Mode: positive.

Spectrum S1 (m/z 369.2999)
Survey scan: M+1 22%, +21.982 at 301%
above 20% of base peak: [127.1117 [C8H15O+],369.2997 [C22H41O4+ precursor]]
below 20%: [57.0699 [C4H9+],67.0542,71.0856,79.0541,81.0699 [C6H9+],99.0805 [C6H11O+],109.1011 [C8H13+],137.1325,145.1222 [C8H17O2+],155.1430,225.1850]
Identity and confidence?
The ion is C22H41O4+. May be an in-source fragment. Confidence 1.00. Elutes at 1133 s. CE 23.

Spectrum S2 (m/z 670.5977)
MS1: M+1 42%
above 20% of base peak: [75.0765,102.1279,169.1733,228.9664,355.4027,369.3010 [C22H41O4+],397.3317 [C24H45O4+],481.4247 [C30H57O4+],509.4548 [C32H61O4+]]
Identity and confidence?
The ion is C40H80NO6+. Class: Glycerolipids. Confidence 0.99. Elutes at 1134 s. CE 23.

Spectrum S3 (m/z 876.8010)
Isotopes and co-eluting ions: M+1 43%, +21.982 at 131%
above 20% of base peak: [577.5179 [C37H69O4+],603.5328 [C39H71O4+]]
below 20%: [555.9133,575.5012,576.5079,578.5232,579.5312,604.5402]
What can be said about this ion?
[M+NH4]+ of TG 52:2, C55H102O6 (rule-based lipid annotation). Only the total of carbons and double bonds is known. Elutes at 1136 s. CE 23.

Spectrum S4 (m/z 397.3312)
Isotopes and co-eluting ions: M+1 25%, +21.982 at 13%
above 20% of base peak: [397.3310 [C24H45O4+ precursor]]
below 20%: [57.0699 [C4H9+],67.0542 [C5H7+],71.0855 [C5H11+],81.0699 [C6H9+],85.1010 [C6H13+],95.0855 [C7H11+],99.0805 [C6H11O+],109.1010 [C8H13+],127.1117 [C8H15O+],137.1324 [C10H17+],155.1431 [C10H19O+],225.1848 [C14H25O2+],253.2161 [C16H29O2+]]
Identity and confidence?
The ion is C24H45O4+. Class: Fatty Acyls. May be an in-source fragment. Confidence 0.99. Elutes at 1137 s. CE 23.

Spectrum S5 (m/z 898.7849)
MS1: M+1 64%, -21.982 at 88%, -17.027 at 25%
above 20% of base peak: [599.5029 [C39H67O4+],601.5175 [C39H69O4+]]
below 20%: [175.1082,261.2229,263.2361 [C18H31O+],265.2534,337.2759,471.2932,525.1819,597.4879 [C39H65O4+],600.5074,602.5215,603.5333 [C39H71O4+],881.7620 [C57H101O6+ (NH3 lost)]]
Best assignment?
triacylglycerol; TG 54:5; C57H100O6; [M+NH4]+. Only the total of carbons and double bonds is known. Elutes at 1137 s. CE 23.

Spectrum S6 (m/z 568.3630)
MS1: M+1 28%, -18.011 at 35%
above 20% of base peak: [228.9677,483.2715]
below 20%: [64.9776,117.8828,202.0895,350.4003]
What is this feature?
Not annotated. Elutes at 1142 s. CE 23.

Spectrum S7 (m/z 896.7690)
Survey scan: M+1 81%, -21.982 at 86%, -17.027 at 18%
above 20% of base peak: [599.5026 [C39H67O4+]]
below 20%: [95.0854,133.1543,135.9167,228.9644,263.2375 [C18H31O+],278.2482,293.8976,319.2653,532.4747,558.3240,597.4896 [C39H65O4+],601.5153,676.8577]
Identity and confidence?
Level 3: TG 54:6 | C57H98O6 | [M+NH4]+. Elutes at 1142 s. CE 23.

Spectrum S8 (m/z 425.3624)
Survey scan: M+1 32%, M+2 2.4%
above 20% of base peak: [425.3622 [C26H49O4+ precursor]]
below 20%: [57.0698 [C4H9+],67.0542 [C5H7+],71.0855 [C5H11+],81.0699 [C6H9+],83.0857 [C6H11+],85.1012 [C6H13+],95.0855 [C7H11+],99.0803 [C6H11O+],109.1010 [C8H13+],127.1116 [C8H15O+],137.1328 [C10H17+],155.1431 [C10H19O+],183.1743 [C12H23O+]]
Best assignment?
The ion is C26H49O4+. May be an in-source fragment. Confidence 1.00. Elutes at 1143 s. CE 23.

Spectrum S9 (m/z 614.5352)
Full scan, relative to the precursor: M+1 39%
above 20% of base peak: [89.0598,228.9640,246.7988,249.7953,366.1961,397.3313 [C24H45O4+],425.3622 [C26H49O4+],453.3946 [C28H53O4+],472.4058,566.3424]
What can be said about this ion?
Tentative composition C36H72NO6+. Elutes at 1144 s. CE 23.

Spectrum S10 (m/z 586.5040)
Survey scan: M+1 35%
above 20% of base peak: [89.0597,133.0861,177.1118,195.8842,243.2325 [C15H31O2+],365.1703,397.3313 [C24H45O4+],425.3623 [C26H49O4+],569.4263]
below 20%: [106.8816]
Identity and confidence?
Tentative composition C34H68NO6+. Elutes at 1144 s. CE 23.

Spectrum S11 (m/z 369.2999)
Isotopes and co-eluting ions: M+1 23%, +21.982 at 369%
above 20% of base peak: [127.1117 [C8H15O+],369.2996 [C22H41O4+ precursor]]
below 20%: [57.0699 [C4H9+],67.0542,71.0856 [C5H11+],81.0699 [C6H9+],83.0855,99.0804 [C6H11O+],109.1012 [C8H13+],145.1223,155.1430 [C10H19O+],225.1848 [C14H25O2+]]
Best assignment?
The ion is C22H41O4+. Class: Fatty Acyls. May be an in-source fragment. Confidence 1.00. Elutes at 1144 s. CE 23.

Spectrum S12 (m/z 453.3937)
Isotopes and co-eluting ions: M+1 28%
above 20% of base peak: [453.3935 [C28H53O4+ precursor]]
below 20%: [57.0699 [C4H9+],61.9840,71.0855 [C5H11+],81.0699 [C6H9+],83.0858 [C6H11+],85.1013 [C6H13+],95.0855 [C7H11+],99.0805 [C6H11O+],109.1012 [C8H13+],127.1118 [C8H15O+],155.1431 [C10H19O+],183.1743 [C12H23O+],403.8936]
Identity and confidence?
The ion is C28H53O4+. May be an in-source fragment. Confidence 0.94. Elutes at 1144 s. CE 23.

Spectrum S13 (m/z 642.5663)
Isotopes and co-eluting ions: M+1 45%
above 20% of base peak: [132.1334,135.0804 [C9H11O+],147.0550,190.1589 [C13H20N+],191.1065 [C12H15O2+],202.0894,209.8955,239.8966,325.1802,404.9839,425.3618 [C26H49O4+],426.4850,453.3938 [C28H53O4+],481.4249 [C30H57O4+]]
Which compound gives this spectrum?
The ion is C38H76NO6+. Class: Glycerolipids. Confidence 1.00. Elutes at 1147 s. CE 23.

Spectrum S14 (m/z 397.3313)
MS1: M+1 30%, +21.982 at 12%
above 20% of base peak: [397.3308 [C24H45O4+ precursor]]
below 20%: [57.0698 [C4H9+],67.0542 [C5H7+],71.0855 [C5H11+],81.0699 [C6H9+],85.1012 [C6H13+],95.0854 [C7H11+],99.0804 [C6H11O+],109.1010 [C8H13+],127.1117 [C8H15O+],137.1324 [C10H17+],155.1430 [C10H19O+],173.1536 [C10H21O2+],225.1851 [C14H25O2+]]
What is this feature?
The ion is C24H45O4+. Class: Fatty Acyls. May be an in-source fragment. Confidence 0.99. Elutes at 1148 s. CE 23.

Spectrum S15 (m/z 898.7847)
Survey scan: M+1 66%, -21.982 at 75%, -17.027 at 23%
above 20% of base peak: [599.5024 [C39H67O4+],601.5170 [C39H69O4+]]
below 20%: [95.1042,223.7467,228.9624,263.2361,402.4707,533.2889,597.4852,600.5054,602.5230,603.5331 [C39H71O4+],655.3058,881.7558]
What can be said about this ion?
triacylglycerol; TG 54:5; C57H100O6; [M+NH4]+. Elutes at 1149 s. CE 23.

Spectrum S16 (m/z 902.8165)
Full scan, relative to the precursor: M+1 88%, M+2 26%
above 20% of base peak: [603.5333 [C39H71O4+]]
below 20%: [265.2528,601.5168 [C39H69O4+],602.5223,604.5373,605.5460]
Identity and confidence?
triacylglycerol; TG 54:3; C57H104O6; [M+NH4]+. Only the total of carbons and double bonds is known. Elutes at 1153 s. CE 23.

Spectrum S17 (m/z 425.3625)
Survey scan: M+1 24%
above 20% of base peak: [425.3622 [C26H49O4+ precursor]]
below 20%: [57.0699 [C4H9+],67.0542 [C5H7+],71.0855 [C5H11+],81.0699 [C6H9+],83.0856 [C6H11+],85.1013 [C6H13+],95.0855 [C7H11+],99.0805 [C6H11O+],109.1013 [C8H13+],127.1117 [C8H15O+],137.1326 [C10H17+],155.1431 [C10H19O+],183.1741 [C12H23O+]]
Best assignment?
The ion is C26H49O4+. May be an in-source fragment. Confidence 1.00. Elutes at 1154 s. CE 23.

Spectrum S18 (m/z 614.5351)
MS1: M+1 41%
above 20% of base peak: [68.0021,89.0600,133.0858,228.9643,397.3323 [C24H45O4+],425.3619 [C26H49O4+],453.3936 [C28H53O4+],524.8276]
What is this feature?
Tentative composition C36H72NO6+. Elutes at 1154 s. CE 23.

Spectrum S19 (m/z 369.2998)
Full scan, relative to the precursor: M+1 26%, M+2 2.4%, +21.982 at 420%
above 20% of base peak: [127.1117 [C8H15O+],369.2997 [C22H41O4+ precursor]]
below 20%: [57.0699 [C4H9+],67.0541,71.0854 [C5H11+],81.0699 [C6H9+],95.0855,99.0804 [C6H11O+],109.1012 [C8H13+],145.1224 [C8H17O2+],155.1427 [C10H19O+],225.1851 [C14H25O2+],228.9664]
Annotation?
The ion is C22H41O4+. Class: Fatty Acyls. May be an in-source fragment. Confidence 1.00. Elutes at 1154 s. CE 23.

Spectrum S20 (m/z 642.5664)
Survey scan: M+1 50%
above 20% of base peak: [135.0809 [C9H11O+],162.8441,191.1069 [C12H15O2+],287.1409,325.1805,366.3080,397.3316 [C24H45O4+],425.3634 [C26H49O4+],453.3939 [C28H53O4+],475.2475,481.4263 [C30H57O4+],589.1302,627.2047]
What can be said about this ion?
Tentative composition C38H76NO6+. Elutes at 1158 s. CE 23.

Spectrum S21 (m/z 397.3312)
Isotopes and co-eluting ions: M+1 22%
above 20% of base peak: [397.3310 [C24H45O4+ precursor]]
below 20%: [57.0699 [C4H9+],67.0542 [C5H7+],71.0855 [C5H11+],81.0699 [C6H9+],85.1013 [C6H13+],95.0856 [C7H11+],99.0804 [C6H11O+],109.1012 [C8H13+],127.1117 [C8H15O+],137.1325 [C10H17+],155.1430 [C10H19O+],173.1539 [C10H21O2+],225.1850 [C14H25O2+]]
Identity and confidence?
The ion is C24H45O4+. Class: Fatty Acyls. May be an in-source fragment. Confidence 0.99. Elutes at 1158 s. CE 23.

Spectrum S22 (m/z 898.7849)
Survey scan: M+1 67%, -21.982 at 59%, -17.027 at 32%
above 20% of base peak: [599.5022 [C39H67O4+],601.5175 [C39H69O4+]]
below 20%: [151.0992,197.2125,260.2984,263.2360,317.2486,597.4924,600.5080,602.5248,603.5306,881.7584 [C57H101O6+ (NH3 lost)]]
Which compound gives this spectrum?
triacylglycerol; TG 54:5; C57H100O6; [M+NH4]+. Only the total of carbons and double bonds is known. Elutes at 1160 s. CE 23.

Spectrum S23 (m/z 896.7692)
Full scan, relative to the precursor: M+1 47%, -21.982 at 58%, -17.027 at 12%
above 20% of base peak: [599.5025 [C39H67O4+]]
below 20%: [202.0892,228.9654,263.2368,370.9251,389.4129,516.0681,597.4876 [C39H65O4+],600.5040,601.5186 [C39H69O4+],659.4079,764.0012,826.3148,879.7417 [C57H99O6+ (NH3 lost)]]
Annotation?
Level 3: TG 54:6 | C57H98O6 | [M+NH4]+. Sum composition; the individual chains are not resolved. Elutes at 1163 s. CE 23.

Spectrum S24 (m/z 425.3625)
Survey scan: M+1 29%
above 20% of base peak: [425.3624 [C26H49O4+ precursor]]
below 20%: [57.0699 [C4H9+],67.0542 [C5H7+],71.0855 [C5H11+],81.0699 [C6H9+],83.0855 [C6H11+],85.1012 [C6H13+],95.0855 [C7H11+],99.0803 [C6H11O+],109.1013 [C8H13+],127.1116 [C8H15O+],137.1325 [C10H17+],155.1432 [C10H19O+],183.1743 [C12H23O+]]
What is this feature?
The ion is C26H49O4+. May be an in-source fragment. Confidence 1.00. Elutes at 1164 s. CE 23.

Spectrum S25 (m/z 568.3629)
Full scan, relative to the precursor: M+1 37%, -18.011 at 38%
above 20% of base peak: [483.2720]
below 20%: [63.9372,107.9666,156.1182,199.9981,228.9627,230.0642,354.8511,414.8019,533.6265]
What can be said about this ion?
Unassigned. Elutes at 1164 s. CE 23.

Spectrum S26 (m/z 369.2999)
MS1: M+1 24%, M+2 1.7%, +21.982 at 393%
above 20% of base peak: [127.1117 [C8H15O+],369.2997 [C22H41O4+ precursor]]
below 20%: [57.0699 [C4H9+],67.0542 [C5H7+],71.0855,81.0699 [C6H9+],99.0804 [C6H11O+],109.1011 [C8H13+],145.1225,155.1431 [C10H19O+],225.1844 [C14H25O2+]]
Annotation?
The ion is C22H41O4+. May be an in-source fragment. Confidence 1.00. Elutes at 1165 s. CE 23.

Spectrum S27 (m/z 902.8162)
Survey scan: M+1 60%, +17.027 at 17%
above 20% of base peak: [603.5336 [C39H71O4+]]
below 20%: [601.5147,602.5239,604.5394,605.5471,707.3632]
Annotation?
triacylglycerol; TG 54:3; C57H104O6; [M+NH4]+. Sum composition; the individual chains are not resolved. Elutes at 1165 s. CE 23.

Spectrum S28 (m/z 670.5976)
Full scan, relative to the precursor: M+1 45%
above 20% of base peak: [102.1279,201.9130,202.0896,228.9647,341.1224,397.3304 [C24H45O4+],424.8698,425.3635 [C26H49O4+],453.3938 [C28H53O4+],481.4251 [C30H57O4+],509.4570 [C32H61O4+]]
Identity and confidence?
The ion is C40H80NO6+. Class: Glycerolipids. Confidence 0.99. Elutes at 1166 s. CE 23.

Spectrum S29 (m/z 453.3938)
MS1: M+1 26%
above 20% of base peak: [453.3934 [C28H53O4+ precursor]]
below 20%: [57.0699 [C4H9+],71.0855 [C5H11+],81.0699 [C6H9+],85.1012 [C6H13+],95.0855 [C7H11+],109.1012 [C8H13+],123.1167 [C9H15+],127.1118 [C8H15O+],155.1430 [C10H19O+],183.1742 [C12H23O+],211.2061 [C14H27O+],418.9491,435.3331]
Identity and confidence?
The ion is C28H53O4+. May be an in-source fragment. Confidence 0.94. Elutes at 1168 s. CE 23.

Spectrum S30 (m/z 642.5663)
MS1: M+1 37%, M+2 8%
above 20% of base peak: [102.1277,105.0626,135.0806 [C9H11O+],191.1070 [C12H15O2+],228.9634,257.2750,325.1793,425.3623 [C26H49O4+],453.3945 [C28H53O4+],475.2463,481.4254 [C30H57O4+]]
Identity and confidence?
The ion is C38H76NO6+. Class: Glycerolipids. Confidence 1.00. Elutes at 1168 s. CE 23.

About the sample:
Source: Homo sapiens
MS platform: Thermo Orbitrap Exploris 240
Strain: HFF-hTERT fibroblasts
Treatment: mock infection
Time: 72 hours post infection
Material: cultured fibroblast cells
Run details: chromatography: Reversed phase; Phenomenex Kinetex C18 (100 x 2.1mm,2.6um); infection status: Uninfected
Data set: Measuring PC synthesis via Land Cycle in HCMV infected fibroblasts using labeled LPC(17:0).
